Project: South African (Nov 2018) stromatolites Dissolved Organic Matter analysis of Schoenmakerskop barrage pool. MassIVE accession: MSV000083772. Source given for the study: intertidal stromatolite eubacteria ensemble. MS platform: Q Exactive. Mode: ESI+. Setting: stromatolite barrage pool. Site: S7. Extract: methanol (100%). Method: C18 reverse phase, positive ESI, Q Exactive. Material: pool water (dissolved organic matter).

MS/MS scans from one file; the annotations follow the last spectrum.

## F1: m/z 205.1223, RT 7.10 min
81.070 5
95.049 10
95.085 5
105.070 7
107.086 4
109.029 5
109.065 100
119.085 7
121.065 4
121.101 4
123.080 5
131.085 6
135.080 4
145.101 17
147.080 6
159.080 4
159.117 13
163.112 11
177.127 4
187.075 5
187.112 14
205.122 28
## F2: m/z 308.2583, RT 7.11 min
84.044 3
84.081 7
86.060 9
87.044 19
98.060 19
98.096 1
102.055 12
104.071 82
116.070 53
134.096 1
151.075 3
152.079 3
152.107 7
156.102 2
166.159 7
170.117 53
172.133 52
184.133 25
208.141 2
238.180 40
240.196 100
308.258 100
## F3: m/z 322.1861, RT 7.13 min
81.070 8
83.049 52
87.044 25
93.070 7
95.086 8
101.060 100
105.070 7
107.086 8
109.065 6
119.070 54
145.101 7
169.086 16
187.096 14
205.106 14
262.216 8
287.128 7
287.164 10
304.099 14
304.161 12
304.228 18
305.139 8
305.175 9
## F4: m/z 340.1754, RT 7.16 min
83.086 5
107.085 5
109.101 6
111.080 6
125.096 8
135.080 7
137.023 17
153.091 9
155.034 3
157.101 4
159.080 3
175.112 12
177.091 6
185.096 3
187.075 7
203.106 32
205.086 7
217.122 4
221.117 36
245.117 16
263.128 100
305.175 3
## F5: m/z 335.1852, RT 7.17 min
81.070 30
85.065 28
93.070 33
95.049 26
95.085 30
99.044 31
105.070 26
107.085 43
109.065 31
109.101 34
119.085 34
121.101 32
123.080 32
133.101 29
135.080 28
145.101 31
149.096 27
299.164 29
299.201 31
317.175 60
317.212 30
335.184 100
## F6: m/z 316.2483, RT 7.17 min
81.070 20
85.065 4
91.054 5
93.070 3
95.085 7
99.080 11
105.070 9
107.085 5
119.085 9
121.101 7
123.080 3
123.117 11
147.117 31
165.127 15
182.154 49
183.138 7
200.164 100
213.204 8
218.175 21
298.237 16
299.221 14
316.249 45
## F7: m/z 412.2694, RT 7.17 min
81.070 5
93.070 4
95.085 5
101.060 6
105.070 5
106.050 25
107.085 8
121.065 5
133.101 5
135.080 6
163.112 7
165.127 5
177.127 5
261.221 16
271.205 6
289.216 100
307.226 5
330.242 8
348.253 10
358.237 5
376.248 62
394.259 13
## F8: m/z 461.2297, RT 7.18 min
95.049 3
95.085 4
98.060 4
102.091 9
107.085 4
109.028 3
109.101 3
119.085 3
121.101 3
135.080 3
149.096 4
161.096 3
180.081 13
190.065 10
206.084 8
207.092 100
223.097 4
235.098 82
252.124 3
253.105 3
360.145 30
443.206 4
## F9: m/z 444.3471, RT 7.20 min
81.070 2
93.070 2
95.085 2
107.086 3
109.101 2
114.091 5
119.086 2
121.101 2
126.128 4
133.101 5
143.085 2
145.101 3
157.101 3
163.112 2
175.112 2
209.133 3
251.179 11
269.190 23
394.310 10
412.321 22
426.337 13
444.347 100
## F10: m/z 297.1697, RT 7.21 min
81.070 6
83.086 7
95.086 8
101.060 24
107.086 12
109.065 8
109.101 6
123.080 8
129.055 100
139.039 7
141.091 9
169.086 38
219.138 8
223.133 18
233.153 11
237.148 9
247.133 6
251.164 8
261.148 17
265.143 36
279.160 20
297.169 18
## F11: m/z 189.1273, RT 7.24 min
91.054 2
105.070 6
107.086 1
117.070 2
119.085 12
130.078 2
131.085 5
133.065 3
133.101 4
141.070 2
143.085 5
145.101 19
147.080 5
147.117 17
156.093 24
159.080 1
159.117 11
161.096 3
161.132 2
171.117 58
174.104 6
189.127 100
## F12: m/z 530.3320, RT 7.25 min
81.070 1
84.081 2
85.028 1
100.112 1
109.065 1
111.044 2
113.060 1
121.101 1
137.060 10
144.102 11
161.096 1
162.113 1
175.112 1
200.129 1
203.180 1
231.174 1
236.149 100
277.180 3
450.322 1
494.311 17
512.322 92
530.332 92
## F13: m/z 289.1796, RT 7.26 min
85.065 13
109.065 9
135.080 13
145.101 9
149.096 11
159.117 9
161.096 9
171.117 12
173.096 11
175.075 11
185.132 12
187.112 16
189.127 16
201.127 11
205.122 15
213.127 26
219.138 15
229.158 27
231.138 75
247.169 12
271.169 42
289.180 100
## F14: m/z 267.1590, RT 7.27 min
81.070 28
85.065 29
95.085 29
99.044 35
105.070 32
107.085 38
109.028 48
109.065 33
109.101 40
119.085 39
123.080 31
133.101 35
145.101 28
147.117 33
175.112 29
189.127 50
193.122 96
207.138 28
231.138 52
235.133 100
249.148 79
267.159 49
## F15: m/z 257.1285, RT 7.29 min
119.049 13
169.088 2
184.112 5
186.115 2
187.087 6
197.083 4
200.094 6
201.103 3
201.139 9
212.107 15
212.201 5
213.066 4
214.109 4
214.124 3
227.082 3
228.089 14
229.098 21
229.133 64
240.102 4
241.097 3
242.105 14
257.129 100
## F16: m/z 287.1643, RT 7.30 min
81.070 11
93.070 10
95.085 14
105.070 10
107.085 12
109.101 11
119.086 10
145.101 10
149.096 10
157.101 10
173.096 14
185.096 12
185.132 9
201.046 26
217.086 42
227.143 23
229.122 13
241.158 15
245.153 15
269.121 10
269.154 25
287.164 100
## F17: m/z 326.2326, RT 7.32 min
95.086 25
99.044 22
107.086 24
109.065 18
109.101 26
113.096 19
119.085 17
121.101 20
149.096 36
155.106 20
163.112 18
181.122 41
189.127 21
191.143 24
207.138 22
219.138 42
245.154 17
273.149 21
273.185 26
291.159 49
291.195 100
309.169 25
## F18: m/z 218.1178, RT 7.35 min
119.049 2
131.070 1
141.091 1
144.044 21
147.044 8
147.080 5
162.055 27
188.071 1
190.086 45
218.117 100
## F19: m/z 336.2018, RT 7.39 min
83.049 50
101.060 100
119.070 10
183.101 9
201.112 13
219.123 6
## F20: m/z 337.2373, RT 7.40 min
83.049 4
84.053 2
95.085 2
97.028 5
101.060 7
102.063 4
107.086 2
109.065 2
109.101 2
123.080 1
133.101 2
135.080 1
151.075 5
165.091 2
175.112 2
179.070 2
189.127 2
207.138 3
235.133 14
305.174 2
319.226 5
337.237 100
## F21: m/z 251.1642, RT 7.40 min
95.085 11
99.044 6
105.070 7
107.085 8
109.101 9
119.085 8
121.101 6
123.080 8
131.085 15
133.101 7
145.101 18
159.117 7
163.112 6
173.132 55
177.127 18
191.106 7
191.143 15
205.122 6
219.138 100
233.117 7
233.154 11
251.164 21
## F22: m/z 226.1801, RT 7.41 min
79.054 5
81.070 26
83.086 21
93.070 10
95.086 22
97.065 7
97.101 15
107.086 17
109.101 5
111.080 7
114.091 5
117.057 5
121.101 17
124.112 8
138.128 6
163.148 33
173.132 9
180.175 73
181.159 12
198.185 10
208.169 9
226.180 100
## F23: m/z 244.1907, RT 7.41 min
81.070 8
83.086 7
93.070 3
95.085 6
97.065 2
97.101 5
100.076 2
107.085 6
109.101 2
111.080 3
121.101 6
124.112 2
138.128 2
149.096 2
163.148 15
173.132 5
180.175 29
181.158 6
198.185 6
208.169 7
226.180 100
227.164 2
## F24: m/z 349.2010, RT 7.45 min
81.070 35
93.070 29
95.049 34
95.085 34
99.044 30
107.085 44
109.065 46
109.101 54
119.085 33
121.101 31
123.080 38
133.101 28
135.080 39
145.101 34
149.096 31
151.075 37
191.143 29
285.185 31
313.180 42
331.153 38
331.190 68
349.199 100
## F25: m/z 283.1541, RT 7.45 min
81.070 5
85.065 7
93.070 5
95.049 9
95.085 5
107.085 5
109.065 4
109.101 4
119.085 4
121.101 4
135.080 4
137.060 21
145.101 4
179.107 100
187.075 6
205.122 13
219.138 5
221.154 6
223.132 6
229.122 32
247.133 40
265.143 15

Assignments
F1 (205.1223): Composition C13H17O2+; not identified further.
Peak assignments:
  m/z 205.122 C13H17O2+ (precursor)
  m/z 187.112 C13H15O+ (H2O lost)
  m/z 177.127 C12H17O+ (CO lost)
  m/z 163.112 C11H15O+ (C2H2O lost)
  m/z 159.117 C12H15+ (CH2O2 lost)
  m/z 159.080 C11H11O+ (C2H6O lost)
  m/z 147.080 C10H11O+ (C3H6O lost)
  m/z 145.101 C11H13+ (C2H4O2 lost)
  m/z 135.080 C9H11O+ (C4H6O lost)
  m/z 131.085 C10H11+ (C3H6O2 lost)
  m/z 123.080 C8H11O+ (C5H6O lost)
  m/z 121.065 C8H9O+ (C5H8O lost)
  m/z 119.085 C9H11+ (C4H6O2 lost)
  m/z 109.065 C7H9O+ (C6H8O lost)
  m/z 109.029 C6H5O2+ (C7H12 lost)
  m/z 107.086 C8H11+ (C5H6O2 lost)
  m/z 105.070 C8H9+
  m/z 95.085 C7H11+
  m/z 95.049 C6H7O+
  m/z 81.070 C6H9+
F2 (308.2583): Composition C19H34NO2+; not identified further.
Peak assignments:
  m/z 308.258 C19H34NO2+ (precursor)
  m/z 240.196 C14H26NO2+ (C5H8 lost)
  m/z 238.180 C14H24NO2+ (C5H10 lost)
  m/z 184.133 C10H18NO2+
  m/z 172.133 C9H18NO2+
  m/z 170.117 C9H16NO2+
  m/z 166.159 C11H20N+
  m/z 152.107 C9H14NO+
  m/z 116.070 C5H10NO2+
  m/z 104.071 C4H10NO2+
  m/z 102.055 C4H8NO2+
  m/z 98.060 C5H8NO+
  m/z 87.044 C4H7O2+
  m/z 86.060 C4H8NO+
  m/z 84.081 C5H10N+
F3 (322.1861): Ion C14H28NO7+, likely [M+NH4]+ of C14H24O7; structure open. Estimated probability 0.95.
Peak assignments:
  m/z 205.106 C9H17O5+
  m/z 187.096 C9H15O4+
  m/z 169.086 C9H13O3+
  m/z 145.101 C11H13+
  m/z 119.070 C5H11O3+
  m/z 109.065 C7H9O+
  m/z 107.086 C8H11+
  m/z 105.070 C8H9+
  m/z 101.060 C5H9O2+
  m/z 95.086 C7H11+
  m/z 93.070 C7H9+
  m/z 87.044 C4H7O2+
  m/z 83.049 C5H7O+
  m/z 81.070 C6H9+
F4 (340.1754): Ion C17H26NO6+, likely [M+NH4]+ of C17H22O6; structure open. Estimated probability 0.98.
Peak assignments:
  m/z 263.128 C15H19O4+ (C2H7NO2 lost)
  m/z 245.117 C15H17O3+ (C2H9NO3 lost)
  m/z 221.117 C13H17O3+
  m/z 217.122 C14H17O2+
  m/z 205.086 C12H13O3+
  m/z 203.106 C13H15O2+
  m/z 187.075 C12H11O2+
  m/z 177.091 C11H13O2+
  m/z 175.112 C12H15O+
  m/z 153.091 C9H13O2+
  m/z 137.023 C7H5O3+
  m/z 135.080 C9H11O+
  m/z 125.096 C8H13O+
  m/z 111.080 C7H11O+
  m/z 109.101 C8H13+
  m/z 107.085 C8H11+
  m/z 83.086 C6H11+
F5 (335.1852): Composition C19H27O5+; not identified further.
Peak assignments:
  m/z 335.184 C19H27O5+ (precursor)
  m/z 317.175 C19H25O4+ (H2O lost)
  m/z 299.164 C19H23O3+ (2 H2O lost)
  m/z 149.096 C10H13O+
  m/z 145.101 C11H13+
  m/z 135.080 C9H11O+
  m/z 133.101 C10H13+
  m/z 123.080 C8H11O+
  m/z 119.085 C9H11+
  m/z 109.101 C8H13+
  m/z 109.065 C7H9O+
  m/z 107.085 C8H11+
  m/z 105.070 C8H9+
  m/z 99.044 C5H7O2+
  m/z 95.085 C7H11+
  m/z 95.049 C6H7O+
  m/z 93.070 C7H9+
  m/z 85.065 C5H9O+
  m/z 81.070 C6H9+
F6 (316.2483): Composition C17H34NO4+; not identified further. Estimated probability 0.99.
Peak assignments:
  m/z 316.249 C17H34NO4+ (precursor)
  m/z 299.221 C17H31O4+ (NH3 lost)
  m/z 298.237 C17H32NO3+ (H2O lost)
  m/z 218.175 C11H24NO3+ (C6H10O lost)
  m/z 200.164 C11H22NO2+
  m/z 183.138 C11H19O2+
  m/z 182.154 C11H20NO+
  m/z 165.127 C11H17O+
  m/z 147.117 C11H15+
  m/z 123.117 C9H15+
  m/z 119.085 C9H11+
  m/z 107.085 C8H11+
  m/z 105.070 C8H9+
  m/z 99.080 C6H11O+
  m/z 95.085 C7H11+
  m/z 91.054 C7H7+
  m/z 81.070 C6H9+
F7 (412.2694): Ion C22H38NO6+, likely [M+H]+ of C22H37NO6; structure open. Estimated probability 1.00.
Peak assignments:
  m/z 394.259 C22H36NO5+ (H2O lost)
  m/z 376.248 C22H34NO4+ (2 H2O lost)
  m/z 358.237 C22H32NO3+ (3 H2O lost)
  m/z 348.253 C21H34NO3+ (CH2O2 + H2O lost)
  m/z 330.242 C21H32NO2+ (CH6O4 lost)
  m/z 307.226 C19H31O3+
  m/z 289.216 C19H29O2+
  m/z 271.205 C19H27O+
  m/z 261.221 C18H29O+
  m/z 177.127 C12H17O+
  m/z 165.127 C11H17O+
  m/z 163.112 C11H15O+
  m/z 135.080 C9H11O+
  m/z 133.101 C10H13+
  m/z 121.065 C8H9O+
  m/z 107.085 C8H11+
  m/z 106.050 C3H8NO3+
  m/z 105.070 C8H9+
  m/z 101.060 C5H9O2+
  m/z 95.085 C7H11+
  m/z 93.070 C7H9+
  m/z 81.070 C6H9+
F8 (461.2297): Ion C25H29N6O3+, likely [M+H]+ of C25H28N6O3; structure open. Likely class: Benzene and substituted derivatives. Estimated probability 0.96.
Peak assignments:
  m/z 360.145 C20H18N5O2+
  m/z 235.098 C14H11N4+
  m/z 207.092 C14H11N2+
  m/z 190.065 C14H8N+
  m/z 180.081 C13H10N+
  m/z 107.085 C8H11+
  m/z 102.091 C5H12NO+
  m/z 98.060 C5H8NO+
F9 (444.3471): Composition C28H46NO3+; not identified further.
Peak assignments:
  m/z 444.347 C28H46NO3+ (precursor)
  m/z 426.337 C28H44NO2+ (H2O lost)
  m/z 412.321 C27H42NO2+ (CH4O lost)
  m/z 394.310 C27H40NO+ (CH6O2 lost)
  m/z 269.190 C19H25O+
  m/z 209.133 C16H17+
  m/z 175.112 C12H15O+
  m/z 163.112 C11H15O+
  m/z 157.101 C12H13+
  m/z 145.101 C11H13+
  m/z 143.085 C11H11+
  m/z 133.101 C10H13+
  m/z 126.128 C8H16N+
  m/z 119.086 C9H11+
  m/z 114.091 C6H12NO+
  m/z 109.101 C8H13+
  m/z 107.086 C8H11+
  m/z 95.085 C7H11+
  m/z 93.070 C7H9+
  m/z 81.070 C6H9+
F10 (297.1697): Composition C16H25O5+; not identified further. Estimated probability 0.99.
Peak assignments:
  m/z 297.169 C16H25O5+ (precursor)
  m/z 279.160 C16H23O4+ (H2O lost)
  m/z 265.143 C15H21O4+ (CH4O lost)
  m/z 261.148 C16H21O3+ (2 H2O lost)
  m/z 251.164 C15H23O3+ (CH2O2 lost)
  m/z 247.133 C15H19O3+ (CH6O2 lost)
  m/z 237.148 C14H21O3+ (C2H4O2 lost)
  m/z 233.153 C15H21O2+ (CH2O2 + H2O lost)
  m/z 223.133 C13H19O3+ (C3H6O2 lost)
  m/z 219.138 C14H19O2+ (C2H6O3 lost)
  m/z 169.086 C9H13O3+
  m/z 141.091 C8H13O2+
  m/z 139.039 C7H7O3+
  m/z 129.055 C6H9O3+
  m/z 123.080 C8H11O+
  m/z 109.101 C8H13+
  m/z 109.065 C7H9O+
  m/z 107.086 C8H11+
  m/z 101.060 C5H9O2+
  m/z 95.086 C7H11+
  m/z 83.086 C6H11+
  m/z 81.070 C6H9+
F11 (189.1273): Composition C13H17O+; not identified further. May be an in-source fragment.
Peak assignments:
  m/z 189.127 C13H17O+ (precursor)
  m/z 171.117 C13H15+ (H2O lost)
  m/z 161.096 C11H13O+ (C2H4 lost)
  m/z 159.117 C12H15+ (CH2O lost)
  m/z 156.093 C12H12+•
  m/z 147.117 C11H15+ (C2H2O lost)
  m/z 147.080 C10H11O+ (C3H6 lost)
  m/z 145.101 C11H13+ (C2H4O lost)
  m/z 143.085 C11H11+ (C2H6O lost)
  m/z 133.101 C10H13+ (C3H4O lost)
  m/z 133.065 C9H9O+ (C4H8 lost)
  m/z 131.085 C10H11+ (C3H6O lost)
  m/z 119.085 C9H11+ (C4H6O lost)
  m/z 105.070 C8H9+ (C5H8O lost)
F12 (530.3320): Best ion formula, uncertain: C27H48NO9+.
Peak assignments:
  m/z 530.332 C27H48NO9+ (precursor)
  m/z 512.322 C27H46NO8+ (H2O lost)
  m/z 494.311 C27H44NO7+ (2 H2O lost)
  m/z 236.149 C10H22NO5+
  m/z 144.102 C7H14NO2+
  m/z 137.060 C8H9O2+
F13 (289.1796): Composition C18H25O3+; not identified further. Estimated probability 1.00.
Peak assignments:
  m/z 289.180 C18H25O3+ (precursor)
  m/z 271.169 C18H23O2+ (H2O lost)
  m/z 247.169 C16H23O2+ (C2H2O lost)
  m/z 231.138 C15H19O2+ (C3H6O lost)
  m/z 229.158 C16H21O+ (C2H4O2 lost)
  m/z 219.138 C14H19O2+ (C4H6O lost)
  m/z 213.127 C15H17O+ (C3H8O2 lost)
  m/z 205.122 C13H17O2+ (C5H8O lost)
  m/z 201.127 C14H17O+ (C4H8O2 lost)
  m/z 189.127 C13H17O+
  m/z 187.112 C13H15O+
  m/z 185.132 C14H17+
  m/z 175.075 C11H11O2+
  m/z 173.096 C12H13O+
  m/z 171.117 C13H15+
  m/z 161.096 C11H13O+
  m/z 159.117 C12H15+
  m/z 149.096 C10H13O+
  m/z 145.101 C11H13+
  m/z 135.080 C9H11O+
  m/z 109.065 C7H9O+
  m/z 85.065 C5H9O+
F14 (267.1590): Composition C15H23O4+; not identified further. Estimated probability 1.00.
Peak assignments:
  m/z 267.159 C15H23O4+ (precursor)
  m/z 249.148 C15H21O3+ (H2O lost)
  m/z 235.133 C14H19O3+ (CH4O lost)
  m/z 231.138 C15H19O2+ (2 H2O lost)
  m/z 207.138 C13H19O2+ (C2H4O2 lost)
  m/z 193.122 C12H17O2+ (C3H6O2 lost)
  m/z 189.127 C13H17O+ (C2H6O3 lost)
  m/z 175.112 C12H15O+ (C3H8O3 lost)
  m/z 147.117 C11H15+
  m/z 145.101 C11H13+
  m/z 133.101 C10H13+
  m/z 123.080 C8H11O+
  m/z 119.085 C9H11+
  m/z 109.101 C8H13+
  m/z 109.065 C7H9O+
  m/z 109.028 C6H5O2+
  m/z 107.085 C8H11+
  m/z 105.070 C8H9+
  m/z 99.044 C5H7O2+
  m/z 95.085 C7H11+
  m/z 85.065 C5H9O+
  m/z 81.070 C6H9+
Ranked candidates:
  Dihydroartemisinin, CC1CCC2C(C)C(O)OC3OC4(C)CCC1C32OO4 as [M+H-H2O]+: 16%
  COC12CCC(C)(CC3OC(=O)CC3C=CC1C)O2 as [M+H]+: 7%
  CC1=COC2OC3(C)CCC4C(C)CCC1C24OO3 as [M+H]+: 5%
  Deoxyartemisinin, CC1CCC2C(C)C(=O)OC3OC4(C)CCC1C32O4 as [M+H]+: 4%
  Pestalotioprolide H, COC1C=CC=CC(=O)CCC(=O)OC(C)CCC1 as [M+H]+: 4%
  something else: 64%
F15 (257.1285): Composition C15H17N2O2+; not identified further. Estimated probability 1.00.
Peak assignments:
  m/z 257.129 C15H17N2O2+ (precursor)
  m/z 242.105 C14H14N2O2+•
  m/z 241.097 C14H13N2O2+ (CH4 lost)
  m/z 240.102 C15H14NO2+ (NH3 lost)
  m/z 229.133 C14H17N2O+ (CO lost)
  m/z 228.089 C13H12N2O2+•
  m/z 227.082 C13H11N2O2+ (C2H6 lost)
  m/z 213.066 C12H9N2O2+ (C3H8 lost)
  m/z 212.107 C14H14NO+ (CH3NO lost)
  m/z 201.139 C13H17N2+ (C2O2 lost)
  m/z 187.087 C11H11N2O+ (C4H6O lost)
  m/z 184.112 C13H14N+ (C2H3NO2 lost)
  m/z 119.049 C8H7O+
F16 (287.1643): Composition C18H23O3+; not identified further.
Peak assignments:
  m/z 287.164 C18H23O3+ (precursor)
  m/z 269.154 C18H21O2+ (H2O lost)
  m/z 245.153 C16H21O2+ (C2H2O lost)
  m/z 241.158 C17H21O+ (CH2O2 lost)
  m/z 229.122 C15H17O2+ (C3H6O lost)
  m/z 227.143 C16H19O+ (C2H4O2 lost)
  m/z 217.086 C13H13O3+ (C5H10 lost)
  m/z 185.132 C14H17+
  m/z 185.096 C13H13O+
  m/z 173.096 C12H13O+
  m/z 157.101 C12H13+
  m/z 149.096 C10H13O+
  m/z 145.101 C11H13+
  m/z 119.086 C9H11+
  m/z 109.101 C8H13+
  m/z 107.085 C8H11+
  m/z 105.070 C8H9+
  m/z 95.085 C7H11+
  m/z 93.070 C7H9+
  m/z 81.070 C6H9+
F17 (326.2326): Ion C18H32NO4+, likely [M+NH4]+ of C18H28O4; structure open. Estimated probability 0.94.
Peak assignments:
  m/z 291.195 C18H27O3+ (H2O + NH3 lost)
  m/z 273.185 C18H25O2+ (2 H2O + NH3 lost)
  m/z 245.154 C16H21O2+ (C2H11NO2 lost)
  m/z 207.138 C13H19O2+
  m/z 191.143 C13H19O+
  m/z 181.122 C11H17O2+
  m/z 163.112 C11H15O+
  m/z 155.106 C9H15O2+
  m/z 149.096 C10H13O+
  m/z 119.085 C9H11+
  m/z 113.096 C7H13O+
  m/z 109.101 C8H13+
  m/z 109.065 C7H9O+
  m/z 107.086 C8H11+
  m/z 99.044 C5H7O2+
  m/z 95.086 C7H11+
F18 (218.1178): Ion C13H16NO2+, likely [M+H]+ of C13H15NO2; structure open. Estimated probability 0.89.
Peak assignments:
  m/z 218.117 C13H16NO2+ (precursor)
  m/z 190.086 C11H12NO2+ (C2H4 lost)
  m/z 162.055 C9H8NO2+ (C4H8 lost)
  m/z 147.080 C10H11O+ (C3H5NO lost)
  m/z 147.044 C9H7O2+ (C4H9N lost)
  m/z 144.044 C9H6NO+ (C4H10O lost)
Ranked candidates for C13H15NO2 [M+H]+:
  2,4-diethoxyquinoline, CCOc1cc(OCC)c2ccccc2n1: 22%
  something else: 78%
F19 (336.2018): Composition C15H30NO7+; not identified further.
Peak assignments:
  m/z 219.123 C10H19O5+
  m/z 201.112 C10H17O4+
  m/z 183.101 C10H15O3+
  m/z 119.070 C5H11O3+
  m/z 101.060 C5H9O2+
  m/z 83.049 C5H7O+
F20 (337.2373): Composition C20H33O4+; not identified further. Estimated probability 0.99.
Peak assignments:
  m/z 337.237 C20H33O4+ (precursor)
  m/z 319.226 C20H31O3+ (H2O lost)
  m/z 235.133 C14H19O3+
  m/z 207.138 C13H19O2+
  m/z 189.127 C13H17O+
  m/z 179.070 C10H11O3+
  m/z 175.112 C12H15O+
  m/z 165.091 C10H13O2+
  m/z 151.075 C9H11O2+
  m/z 135.080 C9H11O+
  m/z 133.101 C10H13+
  m/z 123.080 C8H11O+
  m/z 109.101 C8H13+
  m/z 109.065 C7H9O+
  m/z 107.086 C8H11+
  m/z 101.060 C5H9O2+
  m/z 97.028 C5H5O2+
  m/z 95.085 C7H11+
  m/z 83.049 C5H7O+
F21 (251.1642): Ion C15H23O3+, likely [M+H]+ of C15H22O3; structure open.
Peak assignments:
  m/z 251.164 C15H23O3+ (precursor)
  m/z 233.154 C15H21O2+ (H2O lost)
  m/z 219.138 C14H19O2+ (CH4O lost)
  m/z 205.122 C13H17O2+ (C2H6O lost)
  m/z 191.143 C13H19O+ (C2H4O2 lost)
  m/z 191.106 C12H15O2+ (C3H8O lost)
  m/z 177.127 C12H17O+ (C3H6O2 lost)
  m/z 173.132 C13H17+ (C2H6O3 lost)
  m/z 163.112 C11H15O+ (C4H8O2 lost)
  m/z 159.117 C12H15+ (C3H8O3 lost)
  m/z 145.101 C11H13+
  m/z 133.101 C10H13+
  m/z 131.085 C10H11+
  m/z 123.080 C8H11O+
  m/z 119.085 C9H11+
  m/z 109.101 C8H13+
  m/z 107.085 C8H11+
  m/z 105.070 C8H9+
  m/z 99.044 C5H7O2+
  m/z 95.085 C7H11+
F22 (226.1801): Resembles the [M+H-H2O]+ spectrum of Brassylic acid (O=C(O)CCCCCCCCCCCC(=O)O, m/z 227.1642); the precursor differs by +HN -O. Ion formula C13H24NO2+. Most simply O replaced by NH (such as acid to amide), position undetermined. The link is tentative. Co-elutes with F23, which gives this ion as a fragment: possibly formed in the source.
Peak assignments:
  m/z 226.180 C13H24NO2+ (precursor)
  m/z 208.169 C13H22NO+ (H2O lost)
  m/z 181.159 C12H21O+ (CH3NO lost)
  m/z 180.175 C12H22N+ (CH2O2 lost)
  m/z 173.132 C13H17+ (2 H2O + NH3 lost)
  m/z 163.148 C12H19+ (CH5NO2 lost)
  m/z 138.128 C9H16N+ (C4H8O2 lost)
  m/z 124.112 C8H14N+
  m/z 114.091 C6H12NO+
  m/z 111.080 C7H11O+
  m/z 109.101 C8H13+
  m/z 107.086 C8H11+
  m/z 97.101 C7H13+
  m/z 97.065 C6H9O+
  m/z 95.086 C7H11+
  m/z 93.070 C7H9+
  m/z 83.086 C6H11+
  m/z 81.070 C6H9+
  m/z 79.054 C6H7+
F23 (244.1907): Ion C13H26NO3+, likely [M+H]+ of C13H25NO3; structure open. Estimated probability 0.99.
Peak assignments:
  m/z 226.180 C13H24NO2+ (H2O lost)
  m/z 208.169 C13H22NO+ (2 H2O lost)
  m/z 198.185 C12H24NO+ (CH2O2 lost)
  m/z 181.158 C12H21O+ (CH5NO2 lost)
  m/z 180.175 C12H22N+ (CH2O2 + H2O lost)
  m/z 173.132 C13H17+ (H9NO3 lost)
  m/z 163.148 C12H19+ (CH7NO3 lost)
  m/z 107.085 C8H11+
  m/z 97.101 C7H13+
  m/z 95.085 C7H11+
  m/z 83.086 C6H11+
  m/z 81.070 C6H9+
Ranked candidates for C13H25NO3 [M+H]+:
  13-amino-13-oxotridecanoic acid, NC(=O)CCCCCCCCCCCC(=O)O (in silico): 21%
  something else: 79%
F24 (349.2010): Composition C20H29O5+; not identified further. Estimated probability 1.00.
Peak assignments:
  m/z 349.199 C20H29O5+ (precursor)
  m/z 331.190 C20H27O4+ (H2O lost)
  m/z 313.180 C20H25O3+ (2 H2O lost)
  m/z 285.185 C19H25O2+ (CH2O2 + H2O lost)
  m/z 191.143 C13H19O+
  m/z 151.075 C9H11O2+
  m/z 149.096 C10H13O+
  m/z 145.101 C11H13+
  m/z 135.080 C9H11O+
  m/z 133.101 C10H13+
  m/z 123.080 C8H11O+
  m/z 119.085 C9H11+
  m/z 109.101 C8H13+
  m/z 109.065 C7H9O+
  m/z 107.085 C8H11+
  m/z 99.044 C5H7O2+
  m/z 95.085 C7H11+
  m/z 95.049 C6H7O+
  m/z 93.070 C7H9+
  m/z 81.070 C6H9+
F25 (283.1541): Ion C15H23O5+, likely [M+H]+ of C15H22O5; structure open.
Peak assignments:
  m/z 265.143 C15H21O4+ (H2O lost)
  m/z 247.133 C15H19O3+ (2 H2O lost)
  m/z 229.122 C15H17O2+ (3 H2O lost)
  m/z 223.132 C13H19O3+ (C2H4O2 lost)
  m/z 221.154 C14H21O2+ (CH2O3 lost)
  m/z 219.138 C14H19O2+ (CH2O2 + H2O lost)
  m/z 205.122 C13H17O2+ (C2H6O3 lost)
  m/z 187.075 C12H11O2+ (C3H12O3 lost)
  m/z 179.107 C11H15O2+
  m/z 145.101 C11H13+
  m/z 137.060 C8H9O2+
  m/z 119.085 C9H11+
  m/z 109.101 C8H13+
  m/z 109.065 C7H9O+
  m/z 107.085 C8H11+
  m/z 95.085 C7H11+
  m/z 95.049 C6H7O+
  m/z 93.070 C7H9+
  m/z 85.065 C5H9O+
  m/z 81.070 C6H9+
Ranked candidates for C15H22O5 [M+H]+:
  artemisinin, CC1CCC2C(C)C(=O)OC3OC4(C)CCC1C32OO4: 9%
  3,4-dimethyl-5-carboxypropyl-2-furanpentanoic acid, Cc1c(CCCCC(=O)O)oc(CCCC(=O)O)c1C: 4%
  CCC1C(=O)OC2OC3(C)CCC4CCCC1C42OO3: 3%
  something else: 84%
